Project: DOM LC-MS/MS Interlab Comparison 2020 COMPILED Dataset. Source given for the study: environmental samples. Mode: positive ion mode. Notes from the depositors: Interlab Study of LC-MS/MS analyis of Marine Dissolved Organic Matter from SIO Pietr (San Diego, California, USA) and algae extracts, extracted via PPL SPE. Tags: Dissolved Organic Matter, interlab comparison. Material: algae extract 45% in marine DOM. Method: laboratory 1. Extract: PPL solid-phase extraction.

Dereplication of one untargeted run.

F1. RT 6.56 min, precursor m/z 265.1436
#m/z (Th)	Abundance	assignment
81.0701	12	C6H9+
93.0699	13	C7H9+
95.0493	18	C6H7O+
95.0856	13	C7H11+
107.0858	17	C8H11+
109.0647	13	C7H9O+
111.0440	17	C6H7O2+
119.0854	15	C9H11+
121.0647	12	C8H9O+
121.1014	36
123.0806	12	C8H11O+
131.0863	13	C10H11+
135.0807	15	C9H11O+
135.1173	16	C10H15+
145.1014	20	C11H13+
149.0598	16	C9H9O2+
149.0966	16	C10H13O+
159.1170	29	C12H15+
161.0963	14	C11H13O+
163.0752	14	C10H11O2+
163.1119	35	C11H15O+
165.0912	19	C10H13O2+
173.1324	14	C13H17+ (C2H4O4 lost)
177.1280	15	C12H17O+ (C3H4O3 lost)
181.1226	43	C11H17O2+ (C4H4O2 lost)
187.1115	37	C13H15O+ (C2H6O3 lost)
189.0908	12	C12H13O2+ (C3H8O2 lost)
191.1066	16	C12H15O2+ (C3H6O2 lost)
201.1275	28	C14H17O+ (CH2O2 + H2O lost)
205.0864	17	C12H13O3+ (C3H8O lost)
205.1226	62	C13H17O2+ (C2H4O2 lost)
219.1381	35	C14H19O2+ (CH2O2 lost)
229.1223	29	C15H17O2+ (2 H2O lost)
233.1177	31	C14H17O3+ (CH4O lost)
247.1330	62	C15H19O3+ (H2O lost)
265.1429	100	precursor
What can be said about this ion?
Composition C15H21O4+; not identified further. Estimated probability 1.00.

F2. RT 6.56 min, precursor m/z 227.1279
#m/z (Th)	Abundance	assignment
79.0545	4
81.0701	2
83.0493	3
85.0286	2
93.0700	7	C7H9+
95.0856	5	C7H11+
97.0649	6	C6H9O+
99.0441	2
107.0856	9	C8H11+
111.0442	6	C6H7O2+
115.0391	3
119.0855	2
121.1013	17
123.0806	2
131.0856	5	C10H11+ (C2H8O4 lost)
133.1012	4	C10H13+ (C2H6O4 lost)
139.1118	21	C9H15O+ (C3H4O3 lost)
149.0963	17	C10H13O+ (C2H6O3 lost)
153.0911	5	C9H13O2+ (C3H6O2 lost)
167.1068	100	C10H15O2+ (C2H4O2 lost)
177.0912	6	C11H13O2+ (CH6O2 lost)
195.1017	16	C11H15O3+ (CH4O lost)
199.1329	3
213.1123	10	C11H17O4+ (CH2 lost)
Identity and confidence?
Composition C12H19O4+; not identified further. May be an in-source fragment. Estimated probability 1.00.

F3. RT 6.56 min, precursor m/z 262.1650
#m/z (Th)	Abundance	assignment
95.0856	4	C7H11+
107.0856	3
111.0441	3
121.1012	8
131.0856	2
133.1012	3
139.1117	8	C9H15O+
149.0962	10	C10H13O+
155.0703	6
167.1067	100	C10H15O2+ (C2H9NO3 lost)
177.0910	8	C11H13O2+ (CH11NO3 lost)
195.1016	37	C11H15O3+ (CH9NO2 lost)
199.1329	8	C11H19O3+ (CH5NO2 lost)
213.1122	42	C11H17O4+ (CH7NO lost)
227.1279	40	C12H19O4+ (H2O + NH3 lost)
Annotation?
Likely formula C12H20O5 ([M+NH4]+, ion C12H24NO5+). Estimated probability 0.99.
